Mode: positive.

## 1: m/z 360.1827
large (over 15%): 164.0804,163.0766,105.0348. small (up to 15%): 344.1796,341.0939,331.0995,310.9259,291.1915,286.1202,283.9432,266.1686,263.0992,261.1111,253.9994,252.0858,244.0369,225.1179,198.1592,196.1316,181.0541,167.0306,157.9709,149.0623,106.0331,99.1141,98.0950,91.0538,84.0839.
The ion is C20H26NO5+. Retention time: 1.8 min.
Fragment ions: 261.1111: C15H17O4+ (C5H9NO lost); 252.0858: C12H14NO5+ (C8H12 lost); 163.0766: C10H11O2+ (C10H15NO3 lost); 105.0348: C7H5O+; 91.0538: C7H7+

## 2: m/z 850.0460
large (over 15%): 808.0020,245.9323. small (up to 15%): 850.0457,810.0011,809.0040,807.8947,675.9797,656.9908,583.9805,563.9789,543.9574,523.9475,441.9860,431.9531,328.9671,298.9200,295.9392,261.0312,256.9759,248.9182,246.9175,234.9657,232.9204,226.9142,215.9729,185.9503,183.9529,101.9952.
Unknown. Retention time: 2.0 min.

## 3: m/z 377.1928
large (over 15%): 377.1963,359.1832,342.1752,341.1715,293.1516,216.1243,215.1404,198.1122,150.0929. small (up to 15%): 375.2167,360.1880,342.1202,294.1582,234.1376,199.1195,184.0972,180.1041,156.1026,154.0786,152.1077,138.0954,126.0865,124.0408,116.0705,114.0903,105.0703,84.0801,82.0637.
Ion C16H29N2O8+, likely [M+H]+ of C16H28N2O8; structure open. Class: Carboxylic acids and derivatives. Retention time: 2.5 min.
Possible structures for C16H28N2O8 [M+H]+ (probability): CC(C)C(NCC(=O)C(O)C(O)C(O)CO)C(=O)N1CCCC1C(=O)O (in silico) 0.14; none of these 0.86
Fragment ions: 377.1963: precursor; 359.1832: C16H27N2O7+ (H2O lost); 341.1715: C16H25N2O6+ (2 H2O lost); 293.1516: C15H21N2O4+ (CH8O4 lost); 216.1243: C10H18NO4+ (C6H11NO4 lost); 215.1404: C10H19N2O3+ (C6H10O5 lost); 198.1122: C10H16NO3+ (C6H13NO5 lost); 184.0972: C9H14NO3+ (C7H15NO5 lost); 156.1026: C8H14NO2+; 152.1077: C9H14NO+; 116.0705: C5H10NO2+; 105.0703: C8H9+; 84.0801: C5H10N+

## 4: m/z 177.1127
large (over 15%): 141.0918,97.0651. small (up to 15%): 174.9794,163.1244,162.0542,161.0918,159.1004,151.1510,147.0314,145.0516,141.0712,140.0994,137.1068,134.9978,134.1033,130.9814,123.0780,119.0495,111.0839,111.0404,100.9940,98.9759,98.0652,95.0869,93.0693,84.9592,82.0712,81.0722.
Ion C8H17O4+, likely [M+H]+ of C8H16O4; structure open. Retention time: 2.5 min.
Possible structures for C8H16O4 [M+H]+ (probability): 2,3,5,6-tetramethyl-1,4-dioxane-2,5-diol, CC1OC(C)(O)C(C)OC1(C)O 0.06; 2,4,6-trimethyloxane-3,4,5-triol, CC1OC(C)C(O)C(C)(O)C1O 0.04; none of these 0.90
Fragment ions: 141.0918: C8H13O2+ (2 H2O lost); 97.0651: C6H9O+ (C2H8O3 lost)

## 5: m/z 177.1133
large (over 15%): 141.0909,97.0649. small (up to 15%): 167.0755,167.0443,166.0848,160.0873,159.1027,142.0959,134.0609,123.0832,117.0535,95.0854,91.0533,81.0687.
The ion is C8H17O4+. Possibly formed in the source. Retention time: 2.5 min.
Fragment ions: 159.1027: C8H15O3+ (H2O lost); 141.0909: C8H13O2+ (2 H2O lost); 97.0649: C6H9O+ (C2H8O3 lost); 95.0854: C7H11+ (CH6O4 lost)

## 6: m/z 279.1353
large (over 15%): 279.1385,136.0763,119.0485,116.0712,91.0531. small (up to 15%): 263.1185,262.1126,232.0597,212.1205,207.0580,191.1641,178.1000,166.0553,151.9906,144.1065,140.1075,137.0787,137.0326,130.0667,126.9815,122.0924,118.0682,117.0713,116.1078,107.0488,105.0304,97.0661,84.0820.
Tentative: tyrosyl-proline (C14H18N2O4, [M+H]+), NC(Cc1ccc(O)cc1)C(=O)N1CCCC1C(=O)O, or a close isomer. Belongs to Carboxylic acids and derivatives. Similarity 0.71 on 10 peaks. Retention time: 2.5 min.
Fragment ions: 136.0763: C8H10NO+ (C6H9NO3 lost); 119.0485: C8H7O+ (C6H12N2O3 lost); 116.0712: C5H10NO2+ (C9H9NO2 lost); 84.0820: C5H10N+ (C9H9NO4 lost)

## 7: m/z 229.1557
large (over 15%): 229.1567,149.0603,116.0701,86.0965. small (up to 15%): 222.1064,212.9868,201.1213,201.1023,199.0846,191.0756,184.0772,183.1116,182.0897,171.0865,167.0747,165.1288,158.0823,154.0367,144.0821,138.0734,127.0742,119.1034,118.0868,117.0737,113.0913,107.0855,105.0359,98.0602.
Ion C11H21N2O3+, likely [M+H]+ of C11H20N2O3; structure open. Class: Carboxylic acids and derivatives. Retention time: 2.6 min.
Fragment ions: 229.1567: precursor; 144.0821: C10H10N+ (CH11NO3 lost); 118.0868: C5H12NO2+ (C6H9NO lost); 116.0701: C5H10NO2+ (C6H11NO lost); 98.0602: C5H8NO+ (C6H13NO2 lost); 86.0965: C5H12N+ (C6H9NO3 lost)

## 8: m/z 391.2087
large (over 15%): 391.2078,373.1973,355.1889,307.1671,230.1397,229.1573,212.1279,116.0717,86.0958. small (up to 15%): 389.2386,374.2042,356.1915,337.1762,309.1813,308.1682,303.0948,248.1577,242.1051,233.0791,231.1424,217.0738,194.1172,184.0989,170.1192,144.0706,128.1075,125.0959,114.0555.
Ion C17H31N2O8+, likely [M+H]+ of C17H30N2O8; structure open. Class: Carboxylic acids and derivatives. Retention time: 2.6 min.
Possible structures for C17H30N2O8 [M+H]+ (probability): CC(C)CC(NCC(=O)C(O)C(O)C(O)CO)C(=O)N1CCCC1C(=O)O (in silico) 0.17; CCC(C)C(NCC(=O)C(O)C(O)C(O)CO)C(=O)N1CCCC1C(=O)O (in silico) 0.03; none of these 0.80
Fragment ions: 391.2078: precursor; 373.1973: C17H29N2O7+ (H2O lost); 355.1889: C17H27N2O6+ (2 H2O lost); 337.1762: C17H25N2O5+ (3 H2O lost); 307.1671: C16H23N2O4+ (CH8O4 lost); 230.1397: C11H20NO4+ (C6H11NO4 lost); 212.1279: C11H18NO3+ (C6H13NO5 lost); 128.1075: C7H14NO+; 116.0717: C5H10NO2+; 86.0958: C5H12N+

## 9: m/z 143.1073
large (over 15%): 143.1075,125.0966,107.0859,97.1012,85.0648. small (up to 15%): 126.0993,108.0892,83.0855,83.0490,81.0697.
Ion C8H15O2+, likely [M+H]+ of C8H14O2; structure open. Retention time: 2.6 min.
Fragment ions: 143.1075: precursor; 125.0966: C8H13O+ (H2O lost); 107.0859: C8H11+ (2 H2O lost); 97.1012: C7H13+ (CH2O2 lost); 85.0648: C5H9O+ (C3H6O lost); 83.0855: C6H11+ (C2H4O2 lost); 83.0490: C5H7O+ (C3H8O lost)

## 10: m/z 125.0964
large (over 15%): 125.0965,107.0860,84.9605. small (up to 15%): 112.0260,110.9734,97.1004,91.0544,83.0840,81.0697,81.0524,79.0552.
The ion is C8H13O+. Class: Organooxygen compounds. Retention time: 2.6 min.
Fragment ions: 125.0965: precursor; 107.0860: C8H11+ (H2O lost); 97.1004: C7H13+ (CO lost); 91.0544: C7H7+ (CH6O lost); 81.0697: C6H9+ (C2H4O lost); 79.0552: C6H7+ (C2H6O lost)

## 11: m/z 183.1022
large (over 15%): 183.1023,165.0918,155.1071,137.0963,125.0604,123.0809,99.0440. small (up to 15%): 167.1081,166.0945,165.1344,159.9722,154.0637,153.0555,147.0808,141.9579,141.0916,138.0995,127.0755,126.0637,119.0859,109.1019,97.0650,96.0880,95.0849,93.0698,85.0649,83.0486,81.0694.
The ion is C10H15O3+. Retention time: 2.7 min.
Fragment ions: 183.1023: precursor; 165.0918: C10H13O2+ (H2O lost); 155.1071: C9H15O2+ (CO lost); 153.0555: C8H9O3+ (C2H6 lost); 147.0808: C10H11O+ (2 H2O lost); 141.0916: C8H13O2+ (C2H2O lost); 137.0963: C9H13O+ (CH2O2 lost); 127.0755: C7H11O2+ (C3H4O lost); 125.0604: C7H9O2+ (C3H6O lost); 123.0809: C8H11O+ (C2H4O2 lost); 119.0859: C9H11+ (CH2O2 + H2O lost); 109.1019: C8H13+ (C2H2O3 lost); 99.0440: C5H7O2+ (C5H8O lost); 97.0650: C6H9O+ (C4H6O2 lost); 95.0849: C7H11+ (C3H4O3 lost); 93.0698: C7H9+ (C3H6O3 lost); 85.0649: C5H9O+ (C5H6O2 lost); 81.0694: C6H9+ (C4H6O3 lost)

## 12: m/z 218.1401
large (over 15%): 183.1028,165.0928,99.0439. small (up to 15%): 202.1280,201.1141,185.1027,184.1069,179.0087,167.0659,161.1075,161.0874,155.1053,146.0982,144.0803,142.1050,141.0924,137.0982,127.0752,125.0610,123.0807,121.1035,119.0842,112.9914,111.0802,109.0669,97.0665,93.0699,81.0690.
Ion C10H20NO4+, likely [M+NH4]+ of C10H16O4; structure open. Retention time: 2.7 min.
Possible structures for C10H16O4 [M+NH4]+ (probability): 6,9-dioxo-decanoic acid, CC(=O)CCC(=O)CCCCC(=O)O 0.17; none of these 0.83
Fragment ions: 183.1028: C10H15O3+ (H2O + NH3 lost); 141.0924: C8H13O2+ (C2H7NO2 lost); 125.0610: C7H9O2+ (C3H11NO2 lost); 123.0807: C8H11O+ (C2H9NO3 lost); 111.0802: C7H11O+ (C3H9NO3 lost); 99.0439: C5H7O2+ (C5H13NO2 lost)

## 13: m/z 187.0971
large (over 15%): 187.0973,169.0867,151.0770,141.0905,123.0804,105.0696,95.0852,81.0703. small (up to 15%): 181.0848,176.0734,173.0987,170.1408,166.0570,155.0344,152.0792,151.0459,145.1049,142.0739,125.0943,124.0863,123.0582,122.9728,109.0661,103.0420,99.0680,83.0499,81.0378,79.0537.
Ion C9H15O4+, likely [M+H]+ of C9H14O4; structure open. Retention time: 2.8 min.
Fragment ions: 187.0973: precursor; 169.0867: C9H13O3+ (H2O lost); 141.0905: C8H13O2+ (CH2O2 lost); 123.0804: C8H11O+ (CH2O2 + H2O lost); 109.0661: C7H9O+ (C2H6O3 lost); 105.0696: C8H9+ (CH6O4 lost); 95.0852: C7H11+ (C2H4O4 lost); 81.0703: C6H9+ (C3H6O4 lost); 79.0537: C6H7+ (C3H8O4 lost)

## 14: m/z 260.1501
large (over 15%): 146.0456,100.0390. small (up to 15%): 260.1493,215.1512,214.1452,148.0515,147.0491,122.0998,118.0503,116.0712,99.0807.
Ion C12H22NO5+, likely [M+H]+ of C12H21NO5; structure open. Class: Carboxylic acids and derivatives. Retention time: 2.8 min.
Possible structures for C12H21NO5 [M+H]+ (probability): CCCCCC(=O)CC(NC(C)C(=O)O)C(=O)O (in silico) 0.20; none of these 0.80
Fragment ions: 214.1452: C11H20NO3+ (CH2O2 lost); 146.0456: C5H8NO4+ (C7H14O lost); 118.0503: C4H8NO3+ (C8H14O2 lost); 116.0712: C5H10NO2+ (C7H12O3 lost); 100.0390: C4H6NO2+ (C8H16O3 lost); 99.0807: C6H11O+ (C6H11NO4 lost)

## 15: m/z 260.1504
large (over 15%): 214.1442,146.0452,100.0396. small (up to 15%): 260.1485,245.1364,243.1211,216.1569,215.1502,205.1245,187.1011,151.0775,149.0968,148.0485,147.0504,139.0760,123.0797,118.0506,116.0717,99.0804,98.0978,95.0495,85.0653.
Ion C12H22NO5+, likely [M+H]+ of C12H21NO5; structure open. Class: Carboxylic acids and derivatives. Retention time: 2.8 min.
Possible structures for C12H21NO5 [M+H]+ (probability): CCCCCC(=O)CC(NC(C)C(=O)O)C(=O)O (in silico) 0.20; none of these 0.80
Fragment ions: 260.1485: precursor; 214.1442: C11H20NO3+ (CH2O2 lost); 146.0452: C5H8NO4+ (C7H14O lost); 123.0797: C8H11O+ (C4H11NO4 lost); 118.0506: C4H8NO3+ (C8H14O2 lost); 116.0717: C5H10NO2+ (C7H12O3 lost); 100.0396: C4H6NO2+ (C8H16O3 lost)

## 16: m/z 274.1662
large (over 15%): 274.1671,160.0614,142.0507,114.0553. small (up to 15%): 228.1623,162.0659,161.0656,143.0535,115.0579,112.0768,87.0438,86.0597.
Ion C13H24NO5+, likely [M+H]+ of C13H23NO5; structure open. Class: Carboxylic acids and derivatives. Retention time: 2.8 min.
Possible structures for C13H23NO5 [M+H]+ (probability): CCCCCC(=O)CC(NCCCC(=O)O)C(=O)O (in silico) 0.21; none of these 0.79
Fragment ions: 274.1671: precursor; 160.0614: C6H10NO4+ (C7H14O lost); 142.0507: C6H8NO3+ (C7H16O2 lost); 114.0553: C5H8NO2+ (C8H16O3 lost); 112.0768: C6H10NO+ (C7H14O4 lost); 87.0438: C4H7O2+ (C9H17NO3 lost); 86.0597: C4H8NO+ (C9H16O4 lost)

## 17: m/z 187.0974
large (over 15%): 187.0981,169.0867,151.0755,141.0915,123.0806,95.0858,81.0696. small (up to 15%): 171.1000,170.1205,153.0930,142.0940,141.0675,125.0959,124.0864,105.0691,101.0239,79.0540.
The ion is C9H15O4+. Retention time: 2.8 min.
Fragment ions: 187.0981: precursor; 169.0867: C9H13O3+ (H2O lost); 151.0755: C9H11O2+ (2 H2O lost); 141.0915: C8H13O2+ (CH2O2 lost); 123.0806: C8H11O+ (CH2O2 + H2O lost); 105.0691: C8H9+ (CH6O4 lost); 95.0858: C7H11+ (C2H4O4 lost); 81.0696: C6H9+ (C3H6O4 lost); 79.0540: C6H7+ (C3H8O4 lost)

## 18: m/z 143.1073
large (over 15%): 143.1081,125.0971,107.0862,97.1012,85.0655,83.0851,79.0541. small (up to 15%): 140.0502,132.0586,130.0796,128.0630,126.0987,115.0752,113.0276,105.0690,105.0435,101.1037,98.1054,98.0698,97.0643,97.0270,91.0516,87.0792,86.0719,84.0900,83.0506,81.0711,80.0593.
The ion is C8H15O2+. Class: Lactones. Retention time: 2.9 min.
Fragment ions: 143.1081: precursor; 125.0971: C8H13O+ (H2O lost); 115.0752: C6H11O2+ (C2H4 lost); 107.0862: C8H11+ (2 H2O lost); 97.1012: C7H13+ (CH2O2 lost); 97.0643: C6H9O+ (C2H6O lost); 85.0655: C5H9O+ (C3H6O lost); 83.0851: C6H11+ (C2H4O2 lost); 81.0711: C6H9+ (C2H6O2 lost); 79.0541: C6H7+ (C2H8O2 lost)

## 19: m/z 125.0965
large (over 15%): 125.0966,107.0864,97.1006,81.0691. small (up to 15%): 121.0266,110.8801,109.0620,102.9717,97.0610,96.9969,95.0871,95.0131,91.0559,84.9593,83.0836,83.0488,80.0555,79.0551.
The ion is C8H13O+. Retention time: 2.9 min.
Possible structures for C8H12O [M+H]+ (probability): 2,5,5-trimethylcyclopent-2-en-1-one, CC1=CCC(C)(C)C1=O 0.04; 2,3-Dimethyl-2-cyclohexen-1-one, CC1=C(C)C(=O)CCC1 0.04; 3,5-dimethylhexa-2,4-dienal, CC(C)=CC(C)=CC=O 0.03; CC1=C(C=O)C(C)CC1 (in silico) 0.03; none of these 0.86
Fragment ions: 125.0966: precursor; 107.0864: C8H11+ (H2O lost); 97.1006: C7H13+ (CO lost); 83.0488: C5H7O+ (C3H6 lost); 81.0691: C6H9+ (C2H4O lost); 79.0551: C6H7+ (C2H6O lost)

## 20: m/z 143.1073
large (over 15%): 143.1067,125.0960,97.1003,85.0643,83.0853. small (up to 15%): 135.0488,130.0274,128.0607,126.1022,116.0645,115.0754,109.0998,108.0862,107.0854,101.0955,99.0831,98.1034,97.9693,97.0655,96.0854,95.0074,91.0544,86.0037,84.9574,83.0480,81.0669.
The ion is C8H15O2+. Retention time: 2.9 min.
Fragment ions: 143.1067: precursor; 125.0960: C8H13O+ (H2O lost); 107.0854: C8H11+ (2 H2O lost); 101.0955: C6H13O+ (C2H2O lost); 97.1003: C7H13+ (CH2O2 lost); 97.0655: C6H9O+ (C2H6O lost); 85.0643: C5H9O+ (C3H6O lost); 83.0853: C6H11+ (C2H4O2 lost)

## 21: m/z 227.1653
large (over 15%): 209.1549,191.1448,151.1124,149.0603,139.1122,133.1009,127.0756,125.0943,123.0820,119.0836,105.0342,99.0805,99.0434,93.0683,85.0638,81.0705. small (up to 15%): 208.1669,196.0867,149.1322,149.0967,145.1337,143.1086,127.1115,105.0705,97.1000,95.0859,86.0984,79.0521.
Ion C13H23O3+, likely [M+H]+ of C13H22O3; structure open. Retention time: 2.9 min.
Fragment ions: 209.1549: C13H21O2+ (H2O lost); 151.1124: C10H15O+ (C3H8O2 lost); 149.1322: C11H17+ (C2H6O3 lost); 149.0967: C10H13O+ (C3H10O2 lost); 139.1122: C9H15O+ (C4H8O2 lost); 133.1009: C10H13+ (C3H10O3 lost); 127.1115: C8H15O+ (C5H8O2 lost); 127.0756: C7H11O2+ (C6H12O lost); 105.0705: C8H9+ (C5H14O3 lost); 105.0342: C7H5O+ (C6H18O2 lost); 99.0805: C6H11O+ (C7H12O2 lost); 99.0434: C5H7O2+ (C8H16O lost); 95.0859: C7H11+ (C6H12O3 lost); 81.0705: C6H9+ (C7H14O3 lost)

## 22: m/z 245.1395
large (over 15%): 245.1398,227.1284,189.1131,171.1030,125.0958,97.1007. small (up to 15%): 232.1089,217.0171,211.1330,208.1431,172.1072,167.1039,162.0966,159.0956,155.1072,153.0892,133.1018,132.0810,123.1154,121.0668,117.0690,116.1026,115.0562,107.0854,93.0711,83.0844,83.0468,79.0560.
The ion is C12H21O5+. Retention time: 2.9 min.
Fragment ions: 245.1398: precursor; 227.1284: C12H19O4+ (H2O lost); 189.1131: C9H17O4+ (C3H4O lost); 171.1030: C9H15O3+ (C3H6O2 lost); 155.1072: C9H15O2+ (C3H6O3 lost); 133.1018: C10H13+ (C2H8O5 lost); 125.0958: C8H13O+ (C4H8O4 lost); 117.0690: C9H9+ (C3H12O5 lost); 107.0854: C8H11+ (C4H10O5 lost); 97.1007: C7H13+ (C5H8O5 lost); 93.0711: C7H9+ (C5H12O5 lost)

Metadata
Organism or sample type: Homo sapiens
Instrument: maXis
Extract: ethanol extraction
Material: stool
Recent antibiotic use: <1 month
Data set: CMI - UVA Fecal Metabolomics 10.11.2018
